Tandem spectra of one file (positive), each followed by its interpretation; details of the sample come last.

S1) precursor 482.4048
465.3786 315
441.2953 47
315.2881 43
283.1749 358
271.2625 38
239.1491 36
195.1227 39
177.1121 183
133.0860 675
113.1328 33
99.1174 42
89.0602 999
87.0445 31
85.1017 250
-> Ion C25H56NO7+, likely [M+NH4]+ of C25H52O7; structure open. Observed at 7.0 min.
Chance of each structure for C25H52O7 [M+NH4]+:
- CCCCCCCCCCCCCOCCOCCOCCOCCOCCOCCO 0.30
- CC(C)CCCCCCCCCCOCCOCCOCCOCCOCCOCCO 0.09
- none of these 0.61
Fragment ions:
- 85.1017 = C6H13+
- 99.1174 = C7H15+
- 283.1749 = C12H27O7+
- 465.3786 = C25H53O7+ (loss of NH3)

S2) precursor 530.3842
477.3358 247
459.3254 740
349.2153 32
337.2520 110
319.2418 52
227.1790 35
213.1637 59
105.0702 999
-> Ion C32H52NO5+, likely [M+NH4]+ of C32H48O5; structure open. Likely class: Steroids and steroid derivatives. Observed at 6.9 min.
Chance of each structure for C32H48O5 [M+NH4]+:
- Cc1ccc(COC(=O)CCC(C)C2CCC3C4C(O)CC5CC(O)CCC5(C)C4CC(O)C23C)cc1 0.17
- CC(CCC(=O)OCCc1ccccc1)C1CCC2C3C(O)CC4CC(O)CCC4(C)C3CC(O)C12C (in silico) 0.09
- none of these 0.74
Fragment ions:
- 105.0702 = C8H9+
- 213.1637 = C16H21+
- 337.2520 = C24H33O+
- 459.3254 = C32H43O2+ (loss of H9NO3)
- 477.3358 = C32H45O3+ (loss of 2 H2O + NH3)

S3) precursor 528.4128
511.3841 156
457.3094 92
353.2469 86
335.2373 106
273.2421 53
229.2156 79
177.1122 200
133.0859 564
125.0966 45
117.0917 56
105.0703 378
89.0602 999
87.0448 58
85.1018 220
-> Ion C26H58NO9+, likely [M+NH4]+ of C26H54O9; structure open. Observed at 6.7 min.
Chance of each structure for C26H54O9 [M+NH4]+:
- CCCCCCCCCCOCCOCCOCCOCCOCCOCCOCCOCCO 0.46
- CC(C)CCCCCCCOCCOCCOCCOCCOCCOCCOCCOCCO 0.05
- none of these 0.49
Fragment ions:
- 85.1018 = C6H13+
- 87.0448 = C4H7O2+
- 89.0602 = C4H9O2+
- 105.0703 = C8H9+
- 117.0917 = C6H13O2+
- 125.0966 = C8H13O+
- 133.0859 = C6H13O3+
- 177.1122 = C8H17O4+
- 229.2156 = C14H29O2+
- 273.2421 = C16H33O3+
- 511.3841 = C26H55O9+ (loss of NH3)

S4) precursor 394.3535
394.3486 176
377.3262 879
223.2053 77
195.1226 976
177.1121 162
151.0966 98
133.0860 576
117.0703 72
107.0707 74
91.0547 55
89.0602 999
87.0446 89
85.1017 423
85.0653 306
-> Ion C21H48NO5+, likely [M+NH4]+ of C21H44O5; structure open. Observed at 7.0 min.
Chance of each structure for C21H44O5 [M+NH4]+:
- 2-[2-[2-(2-tridecoxyethoxy)ethoxy]ethoxy]ethanol, CCCCCCCCCCCCCOCCOCCOCCOCCO 0.39
- 2-[2-[2-[2-(11-methyldodecoxy)ethoxy]ethoxy]ethoxy]ethanol, CC(C)CCCCCCCCCCOCCOCCOCCOCCO 0.11
- CCCCCCCCCC(C)CCOCCOCCOCCOCCO (in silico) 0.03
- none of these 0.47
Fragment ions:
- 85.0653 = C5H9O+
- 85.1017 = C6H13+
- 87.0446 = C4H7O2+
- 91.0547 = C7H7+
- 107.0707 = C4H11O3+
- 117.0703 = C9H9+
- 151.0966 = C6H15O4+
- 195.1226 = C8H19O5+
- 377.3262 = C21H45O5+ (loss of NH3)
- 394.3486 = precursor

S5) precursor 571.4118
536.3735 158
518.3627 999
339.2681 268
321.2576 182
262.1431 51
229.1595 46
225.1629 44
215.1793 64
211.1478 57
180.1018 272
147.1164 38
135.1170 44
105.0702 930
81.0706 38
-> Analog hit: Phe-DCA | CC(CCC(=O)NC(Cc1ccccc1)C(=O)O)C1CCC2C3CCC4CC(O)CCC4(C)C3CC(O)C12C | [M+NH4]+ | delta +14.0157 | +CH2. Ion C34H55N2O5+, neutral C34H51NO5. The scaffold is a hypothesis. Observed at 6.8 min.
Fragment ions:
- 81.0706 = C6H9+
- 105.0702 = C8H9+
- 135.1170 = C10H15+
- 147.1164 = C11H15+
- 180.1018 = C10H14NO2+
- 211.1478 = C16H19+
- 215.1793 = C16H23+
- 225.1629 = C17H21+
- 229.1595 = C16H21O+
- 262.1431 = C15H20NO3+
- 321.2576 = C24H33+
- 339.2681 = C24H35O+
- 518.3627 = C34H48NO3+ (loss of 2 H2O + NH3)
- 536.3735 = C34H50NO4+ (loss of H2O + NH3)

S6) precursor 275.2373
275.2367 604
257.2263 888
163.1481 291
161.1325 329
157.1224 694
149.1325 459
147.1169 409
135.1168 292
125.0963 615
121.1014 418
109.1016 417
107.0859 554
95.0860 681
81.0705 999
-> The ion is C19H31O+. Observed at 6.9 min.
Fragment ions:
- 81.0705 = C6H9+
- 95.0860 = C7H11+
- 107.0859 = C8H11+
- 109.1016 = C8H13+
- 121.1014 = C9H13+
- 125.0963 = C8H13O+
- 135.1168 = C10H15+
- 147.1169 = C11H15+
- 149.1325 = C11H17+
- 161.1325 = C12H17+
- 163.1481 = C12H19+
- 257.2263 = C19H29+ (loss of H2O)
- 275.2367 = precursor

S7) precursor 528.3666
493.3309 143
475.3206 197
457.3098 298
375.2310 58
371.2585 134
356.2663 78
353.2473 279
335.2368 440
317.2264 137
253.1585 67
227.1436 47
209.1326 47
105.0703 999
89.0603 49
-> Ion C32H50NO5+, likely [M+NH4]+ of C32H46O5; structure open. Likely class: Steroids and steroid derivatives. Observed at 6.7 min.
Fragment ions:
- 105.0703 = C8H9+
- 209.1326 = C16H17+
- 227.1436 = C16H19O+
- 253.1585 = C18H21O+
- 335.2368 = C24H31O+
- 353.2473 = C24H33O2+
- 371.2585 = C24H35O3+
- 457.3098 = C32H41O2+ (loss of H9NO3)
- 475.3206 = C32H43O3+ (loss of 2 H2O + NH3)
- 493.3309 = C32H45O4+ (loss of H2O + NH3)

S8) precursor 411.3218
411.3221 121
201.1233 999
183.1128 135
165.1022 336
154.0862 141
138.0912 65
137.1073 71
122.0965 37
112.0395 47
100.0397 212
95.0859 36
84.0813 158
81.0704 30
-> The ion is C23H43N2O4+. Observed at 6.9 min.
Fragment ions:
- 84.0813 = C5H10N+
- 100.0397 = C4H6NO2+
- 112.0395 = C5H6NO2+
- 137.1073 = C8H13N2+
- 138.0912 = C8H12NO+
- 154.0862 = C8H12NO2+
- 165.1022 = C9H13N2O+
- 183.1128 = C9H15N2O2+
- 201.1233 = C9H17N2O3+
- 411.3221 = precursor

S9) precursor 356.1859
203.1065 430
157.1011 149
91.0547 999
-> The ion is C21H26NO4+. Observed at 6.7 min.
Fragment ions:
- 91.0547 = C7H7+
- 157.1011 = C12H13+
- 203.1065 = C13H15O2+

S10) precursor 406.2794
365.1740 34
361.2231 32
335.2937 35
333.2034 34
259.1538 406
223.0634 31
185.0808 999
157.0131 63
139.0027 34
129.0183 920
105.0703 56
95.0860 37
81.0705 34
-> Ion C20H40NO7+, likely [M+NH4]+ of C20H36O7; structure open. Likely class: Carboxylic acids and derivatives. Observed at 6.8 min.
Chance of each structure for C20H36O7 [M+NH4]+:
- CCCCCCOC(=O)C(O)(CC(=O)OCCCC)CC(=O)OCCCC 0.28
- CCCCCCOC(=O)CC(O)(CC(=O)OCCCC)C(=O)OCCCC (in silico) 0.15
- tributyl 2-ethoxypropane-1,2,3-tricarboxylate, CCCCOC(=O)CC(CC(=O)OCCCC)(OCC)C(=O)OCCCC 0.04
- none of these 0.53
Fragment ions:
- 105.0703 = C8H9+
- 129.0183 = C5H5O4+
- 157.0131 = C6H5O5+
- 185.0808 = C9H13O4+
- 259.1538 = C13H23O5+

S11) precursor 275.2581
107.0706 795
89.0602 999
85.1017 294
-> The ion is C16H35O3+. Likely class: Organooxygen compounds. Observed at 7.0 min.
Fragment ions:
- 85.1017 = C6H13+
- 107.0706 = C4H11O3+

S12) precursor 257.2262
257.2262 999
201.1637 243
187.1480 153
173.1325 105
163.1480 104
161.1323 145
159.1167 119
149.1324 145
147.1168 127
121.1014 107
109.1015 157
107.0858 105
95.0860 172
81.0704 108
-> The ion is C19H29+. Co-elutes with S6, which gives this ion as a fragment: possibly formed in the source. Observed at 6.8 min.
Fragment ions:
- 81.0704 = C6H9+
- 95.0860 = C7H11+
- 107.0858 = C8H11+
- 109.1015 = C8H13+
- 121.1014 = C9H13+
- 147.1168 = C11H15+
- 149.1324 = C11H17+
- 159.1167 = C12H15+ (loss of C7H14)
- 161.1323 = C12H17+ (loss of C7H12)
- 163.1480 = C12H19+ (loss of C7H10)
- 173.1325 = C13H17+ (loss of C6H12)
- 187.1480 = C14H19+ (loss of C5H10)
- 201.1637 = C15H21+ (loss of C4H8)
- 257.2262 = precursor

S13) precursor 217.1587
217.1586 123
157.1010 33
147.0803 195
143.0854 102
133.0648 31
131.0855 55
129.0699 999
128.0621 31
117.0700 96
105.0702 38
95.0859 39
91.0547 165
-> The ion is C15H21O+. Observed at 7.0 min.
Fragment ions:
- 91.0547 = C7H7+
- 117.0700 = C9H9+
- 129.0699 = C10H9+ (loss of C5H12O)
- 131.0855 = C10H11+ (loss of C5H10O)
- 143.0854 = C11H11+ (loss of C4H10O)
- 147.0803 = C10H11O+ (loss of C5H10)
- 217.1586 = precursor

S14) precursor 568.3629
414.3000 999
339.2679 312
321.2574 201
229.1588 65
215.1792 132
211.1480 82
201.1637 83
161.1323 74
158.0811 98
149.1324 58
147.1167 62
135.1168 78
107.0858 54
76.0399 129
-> The ion is C34H50NO6+. This ion alone may not settle the call. Observed at 6.8 min.
Fragment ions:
- 76.0399 = C2H6NO2+
- 107.0858 = C8H11+
- 135.1168 = C10H15+
- 147.1167 = C11H15+
- 149.1324 = C11H17+
- 158.0811 = C7H12NO3+
- 161.1323 = C12H17+
- 201.1637 = C15H21+
- 211.1480 = C16H19+
- 215.1792 = C16H23+
- 229.1588 = C16H21O+
- 321.2574 = C24H33+
- 339.2679 = C24H35O+
- 414.3000 = C26H40NO3+

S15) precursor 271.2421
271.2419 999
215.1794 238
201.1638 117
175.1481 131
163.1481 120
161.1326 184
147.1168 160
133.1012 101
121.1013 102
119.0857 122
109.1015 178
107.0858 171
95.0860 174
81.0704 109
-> The ion is C20H31+. Observed at 7.0 min.
Fragment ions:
- 81.0704 = C6H9+
- 95.0860 = C7H11+
- 107.0858 = C8H11+
- 109.1015 = C8H13+
- 119.0857 = C9H11+
- 121.1013 = C9H13+
- 133.1012 = C10H13+
- 147.1168 = C11H15+
- 161.1326 = C12H17+
- 163.1481 = C12H19+
- 175.1481 = C13H19+ (loss of C7H12)
- 201.1638 = C15H21+ (loss of C5H10)
- 215.1794 = C16H23+ (loss of C4H8)
- 271.2419 = precursor

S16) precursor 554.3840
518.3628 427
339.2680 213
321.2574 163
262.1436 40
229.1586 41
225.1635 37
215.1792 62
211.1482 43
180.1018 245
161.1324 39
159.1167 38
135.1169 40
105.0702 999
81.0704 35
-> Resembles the [M+H]+ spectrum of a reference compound (CC(CCC(=O)O)C1CCC2C3C(O)CC4CC(NCCc5ccccc5)CCC4(C)C3CCC12C, m/z 496.3785); the precursor differs by +C2H2O2. So [M+H]+ of C34H51NO5. The formula is firmer than the structure. Observed at 6.8 min.
Fragment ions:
- 81.0704 = C6H9+
- 105.0702 = C8H9+
- 135.1169 = C10H15+
- 159.1167 = C12H15+
- 161.1324 = C12H17+
- 180.1018 = C10H14NO2+
- 211.1482 = C16H19+
- 215.1792 = C16H23+
- 225.1635 = C17H21+
- 229.1586 = C16H21O+
- 262.1436 = C15H20NO3+
- 321.2574 = C24H33+
- 339.2680 = C24H35O+
- 518.3628 = C34H48NO3+ (loss of 2 H2O)

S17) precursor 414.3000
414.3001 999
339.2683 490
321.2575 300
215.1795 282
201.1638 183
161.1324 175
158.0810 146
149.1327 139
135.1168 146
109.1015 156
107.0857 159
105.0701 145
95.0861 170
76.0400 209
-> The ion is C26H40NO3+. Likely class: Steroids and steroid derivatives. Possibly an in-source product of S14. Observed at 6.8 min.
Fragment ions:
- 76.0400 = C2H6NO2+
- 95.0861 = C7H11+
- 105.0701 = C8H9+
- 107.0857 = C8H11+
- 109.1015 = C8H13+
- 135.1168 = C10H15+
- 149.1327 = C11H17+
- 158.0810 = C7H12NO3+
- 161.1324 = C12H17+
- 201.1638 = C15H21+
- 215.1795 = C16H23+
- 321.2575 = C24H33+ (loss of C2H7NO3)
- 339.2683 = C24H35O+ (loss of C2H5NO2)
- 414.3001 = precursor

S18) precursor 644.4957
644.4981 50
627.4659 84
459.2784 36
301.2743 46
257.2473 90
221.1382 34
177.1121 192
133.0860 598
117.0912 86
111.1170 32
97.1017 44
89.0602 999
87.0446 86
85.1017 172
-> Level 3: related to the [M+NH4]+ ion of Polidocanol, CCCCCCCCCCCCOCCOCCOCCOCCOCCOCCOCCOCCOCCO, with +C2H4O (+44.0262 Da). Formula C32H66O11, [M+NH4]+. The formula is firmer than the structure. Observed at 6.9 min.
Fragment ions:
- 85.1017 = C6H13+
- 87.0446 = C4H7O2+
- 89.0602 = C4H9O2+
- 97.1017 = C7H13+
- 111.1170 = C8H15+
- 117.0912 = C6H13O2+
- 133.0860 = C6H13O3+
- 177.1121 = C8H17O4+
- 221.1382 = C10H21O5+
- 257.2473 = C16H33O2+
- 301.2743 = C18H37O3+
- 459.2784 = C20H43O11+
- 627.4659 = C32H67O11+ (loss of NH3)
- 644.4981 = precursor

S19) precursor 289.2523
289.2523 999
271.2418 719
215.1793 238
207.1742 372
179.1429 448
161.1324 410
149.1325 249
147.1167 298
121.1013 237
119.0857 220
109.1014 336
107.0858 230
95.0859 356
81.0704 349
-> The ion is C20H33O+. Observed at 6.9 min.
Fragment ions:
- 81.0704 = C6H9+
- 95.0859 = C7H11+
- 107.0858 = C8H11+
- 109.1014 = C8H13+
- 119.0857 = C9H11+
- 121.1013 = C9H13+
- 147.1167 = C11H15+
- 149.1325 = C11H17+
- 161.1324 = C12H17+
- 179.1429 = C12H19O+
- 207.1742 = C14H23O+ (loss of C6H10)
- 215.1793 = C16H23+ (loss of C4H10O)
- 271.2418 = C20H31+ (loss of H2O)
- 289.2523 = precursor

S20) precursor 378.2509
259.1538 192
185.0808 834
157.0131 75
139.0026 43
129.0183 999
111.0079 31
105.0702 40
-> Tributyl citrate, C18H32O7, [M+NH4]+, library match (level 2). SMILES CCCCOC(=O)CC(O)(CC(=O)OCCCC)C(=O)OCCCC. Compound class: Organic acids and derivatives / Carboxylic acids and derivatives. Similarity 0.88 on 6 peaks. Observed at 6.8 min.
Fragment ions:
- 111.0079 = C5H3O3+
- 129.0183 = C5H5O4+
- 157.0131 = C6H5O5+
- 185.0808 = C9H13O4+
- 259.1538 = C13H23O5+

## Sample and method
The study covers: Streptomyces, Micromonospora, Actinomadura, Verrucosispora
Instrument: Q Exactive
Study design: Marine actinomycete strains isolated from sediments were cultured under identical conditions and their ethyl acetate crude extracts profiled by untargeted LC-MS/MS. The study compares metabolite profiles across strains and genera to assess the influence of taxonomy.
Sample: strain: PTE-030; extract: ethyl acetate; medium: medium A1; material: bacterial culture crude extract; time: 7 days; method: Q Exactive, C18, positive mode
Study: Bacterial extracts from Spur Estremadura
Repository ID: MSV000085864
